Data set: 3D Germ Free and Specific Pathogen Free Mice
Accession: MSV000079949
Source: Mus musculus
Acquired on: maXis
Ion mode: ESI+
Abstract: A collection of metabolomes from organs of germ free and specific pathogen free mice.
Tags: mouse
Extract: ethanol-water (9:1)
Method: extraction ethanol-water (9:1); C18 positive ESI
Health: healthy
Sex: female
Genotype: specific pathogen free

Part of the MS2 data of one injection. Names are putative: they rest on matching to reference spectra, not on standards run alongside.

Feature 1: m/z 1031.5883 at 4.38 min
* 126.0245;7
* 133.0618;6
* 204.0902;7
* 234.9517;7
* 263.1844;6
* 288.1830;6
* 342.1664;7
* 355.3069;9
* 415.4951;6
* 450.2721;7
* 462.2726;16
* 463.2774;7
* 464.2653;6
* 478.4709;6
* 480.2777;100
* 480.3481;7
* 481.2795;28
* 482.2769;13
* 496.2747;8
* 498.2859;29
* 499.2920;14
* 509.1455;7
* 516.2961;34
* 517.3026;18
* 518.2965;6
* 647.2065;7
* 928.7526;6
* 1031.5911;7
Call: The ion is C52H91N2O14S2+. Confidence 1.00.
Candidates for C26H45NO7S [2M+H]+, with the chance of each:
Taurocholic acid, CC(CCC(=O)NCCS(=O)(=O)O)C1CCC2C3C(O)CC4CC(O)CCC4(C)C3CC(O)C12C (0.16)
taurohyocholic acid, CC(CCC(=O)NCCS(=O)(=O)O)C1CCC2C3C(O)C(O)C4CC(O)CCC4(C)C3CCC12C (0.05)
CC(CCC(=O)NCCS(=O)(=O)O)C1C(O)CC2C3C(O)CC4CC(O)CCC4(C)C3CCC21C (0.04)
CC(CC(O)C(=O)NCCS(=O)(=O)O)C1CCC2C3C(O)CC4CC(O)CCC4(C)C3CCC12C (0.04)
not listed (0.71)

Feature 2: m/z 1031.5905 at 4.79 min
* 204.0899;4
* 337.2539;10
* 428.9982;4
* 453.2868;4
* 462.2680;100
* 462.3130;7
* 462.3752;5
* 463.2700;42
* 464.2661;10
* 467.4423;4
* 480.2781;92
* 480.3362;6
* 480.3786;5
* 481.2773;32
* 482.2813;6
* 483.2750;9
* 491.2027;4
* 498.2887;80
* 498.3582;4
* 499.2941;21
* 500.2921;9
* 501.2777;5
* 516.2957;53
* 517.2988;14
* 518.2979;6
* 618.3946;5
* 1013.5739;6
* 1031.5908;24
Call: The ion is C52H91N2O14S2+. Confidence 0.94.
Peak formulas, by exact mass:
1031.5908 C52H91N2O14S2+ (precursor)
1013.5739 C52H89N2O13S2+ loss of H2O
480.3362 C24H50NO6S+

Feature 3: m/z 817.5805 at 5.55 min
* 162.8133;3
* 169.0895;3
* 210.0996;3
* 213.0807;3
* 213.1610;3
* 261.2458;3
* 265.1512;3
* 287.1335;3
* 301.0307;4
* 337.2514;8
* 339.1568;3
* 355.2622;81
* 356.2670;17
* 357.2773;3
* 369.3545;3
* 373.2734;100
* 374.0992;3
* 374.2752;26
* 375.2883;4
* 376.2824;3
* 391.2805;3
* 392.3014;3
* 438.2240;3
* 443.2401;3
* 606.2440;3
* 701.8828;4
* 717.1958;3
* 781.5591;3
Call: The ion is C48H81O10+. Confidence 1.00.
Candidates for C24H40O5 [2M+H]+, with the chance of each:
cholic acid, CC(CCC(=O)O)C1CCC2C3C(O)CC4CC(O)CCC4(C)C3CC(O)C12C (0.30)
not listed (0.70)
Peak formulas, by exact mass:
373.2734 C24H37O3+
355.2622 C24H35O2+
337.2514 C24H33O+

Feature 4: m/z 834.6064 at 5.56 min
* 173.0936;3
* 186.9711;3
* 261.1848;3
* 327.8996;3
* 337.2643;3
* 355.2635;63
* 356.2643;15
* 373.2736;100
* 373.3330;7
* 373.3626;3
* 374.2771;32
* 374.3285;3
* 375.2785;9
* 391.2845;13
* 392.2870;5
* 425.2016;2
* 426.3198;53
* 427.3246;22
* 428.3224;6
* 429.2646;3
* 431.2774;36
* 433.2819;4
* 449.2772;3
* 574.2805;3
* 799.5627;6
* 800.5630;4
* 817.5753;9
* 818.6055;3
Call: The ion is C48H84NO10+. Likely class: Steroids and steroid derivatives. Confidence 0.97.
Peak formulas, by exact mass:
800.5630 C47H78NO9+ loss of CH6O
431.2774 C26H39O5+
426.3198 C24H44NO5+
391.2845 C24H39O4+
373.3330 C22H45O4+
373.2736 C24H37O3+
355.2635 C24H35O2+

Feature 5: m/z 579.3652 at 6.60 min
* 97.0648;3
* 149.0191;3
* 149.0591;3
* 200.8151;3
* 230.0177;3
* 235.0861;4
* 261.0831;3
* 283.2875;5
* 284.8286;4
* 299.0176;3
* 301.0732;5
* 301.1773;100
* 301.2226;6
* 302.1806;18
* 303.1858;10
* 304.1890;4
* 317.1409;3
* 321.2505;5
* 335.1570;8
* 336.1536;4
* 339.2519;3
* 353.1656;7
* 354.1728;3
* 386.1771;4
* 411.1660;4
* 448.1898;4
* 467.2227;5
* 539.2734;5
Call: The ion is C34H52NaO6+. Confidence 0.94.
Peak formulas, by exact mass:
301.1773 C17H26NaO3+

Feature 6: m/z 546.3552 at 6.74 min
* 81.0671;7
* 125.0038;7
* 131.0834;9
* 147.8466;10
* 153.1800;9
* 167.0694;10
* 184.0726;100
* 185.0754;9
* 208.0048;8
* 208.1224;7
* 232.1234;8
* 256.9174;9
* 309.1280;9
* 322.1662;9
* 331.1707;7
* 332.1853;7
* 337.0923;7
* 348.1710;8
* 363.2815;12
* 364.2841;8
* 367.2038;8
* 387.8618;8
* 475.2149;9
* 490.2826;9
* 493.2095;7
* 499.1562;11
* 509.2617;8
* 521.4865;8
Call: The ion is C28H53NO7P+. Confidence 0.95.
Peak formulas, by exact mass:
364.2841 C22H38NO3+
332.1853 C12H31NO7P+
184.0726 C5H15NO4P+
167.0694 C9H11O3+

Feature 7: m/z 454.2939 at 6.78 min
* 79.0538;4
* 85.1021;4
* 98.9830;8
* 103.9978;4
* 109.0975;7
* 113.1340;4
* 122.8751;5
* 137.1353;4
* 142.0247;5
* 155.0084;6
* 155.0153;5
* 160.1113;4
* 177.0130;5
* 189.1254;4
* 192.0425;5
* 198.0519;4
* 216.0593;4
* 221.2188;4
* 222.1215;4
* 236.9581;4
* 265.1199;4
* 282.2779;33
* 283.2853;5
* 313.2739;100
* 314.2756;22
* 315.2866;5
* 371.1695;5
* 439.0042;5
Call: Fragments are those of a lysophosphatidylethanolamine. Mass fits LPE 16:0, C21H44NO7P, as [M+H]+. The spectrum gives chain length, not branching or attachment site.
Peak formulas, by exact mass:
313.2739 C19H37O3+
282.2779 C18H36NO+
192.0425 C6H11NO4P+
79.0538 C6H7+

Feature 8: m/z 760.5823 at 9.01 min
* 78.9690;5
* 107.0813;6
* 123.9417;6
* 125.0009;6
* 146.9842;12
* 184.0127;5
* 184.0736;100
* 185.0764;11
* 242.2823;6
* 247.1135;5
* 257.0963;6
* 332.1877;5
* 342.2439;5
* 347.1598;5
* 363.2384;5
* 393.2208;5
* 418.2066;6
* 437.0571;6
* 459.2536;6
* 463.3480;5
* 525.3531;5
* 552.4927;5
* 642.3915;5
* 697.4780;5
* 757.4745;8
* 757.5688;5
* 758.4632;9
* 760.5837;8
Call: Lipid PC 34:1 (C42H82NO8P, [M+H]+); chains and positions are not fixed. Confidence 0.99.
Peak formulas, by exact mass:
760.5837 C42H83NO8P+ (precursor)
525.3531 C26H54O8P+
347.1598 C16H28O6P+
342.2439 C22H32NO2+
332.1877 C19H26NO4+
184.0736 C5H15NO4P+
146.9842 C4H4O4P+

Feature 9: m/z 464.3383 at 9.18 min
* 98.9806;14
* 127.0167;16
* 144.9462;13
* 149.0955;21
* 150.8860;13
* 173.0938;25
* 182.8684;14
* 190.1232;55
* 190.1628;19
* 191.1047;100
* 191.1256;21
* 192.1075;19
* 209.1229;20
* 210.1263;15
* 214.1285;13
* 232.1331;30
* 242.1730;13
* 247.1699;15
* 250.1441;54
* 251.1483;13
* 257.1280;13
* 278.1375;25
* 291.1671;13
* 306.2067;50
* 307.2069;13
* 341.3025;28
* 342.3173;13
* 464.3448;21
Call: Unassigned.

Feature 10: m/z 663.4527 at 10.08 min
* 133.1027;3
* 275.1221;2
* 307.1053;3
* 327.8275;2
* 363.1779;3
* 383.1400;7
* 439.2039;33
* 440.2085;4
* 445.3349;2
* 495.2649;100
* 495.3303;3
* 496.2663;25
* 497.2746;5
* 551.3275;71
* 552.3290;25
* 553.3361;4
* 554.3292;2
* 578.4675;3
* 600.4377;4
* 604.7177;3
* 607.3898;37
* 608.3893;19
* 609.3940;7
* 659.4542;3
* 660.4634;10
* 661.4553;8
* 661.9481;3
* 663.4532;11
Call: [M+H]+ of Tris(2,4-di-tert-butylphenyl)phosphate (C42H63O4P); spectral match. CC(C)(C)c1ccc(OP(=O)(Oc2ccc(C(C)(C)C)cc2C(C)(C)C)Oc2ccc(C(C)(C)C)cc2C(C)(C)C)c(C(C)(C)C)c1 Regioisomers cannot be ruled out by MS2.
Peak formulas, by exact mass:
663.4532 C42H64O4P+ (precursor)
607.3898 C38H56O4P+ loss of C4H8
551.3275 C34H48O4P+
495.2649 C30H40O4P+
439.2039 C26H32O4P+
383.1400 C22H24O4P+
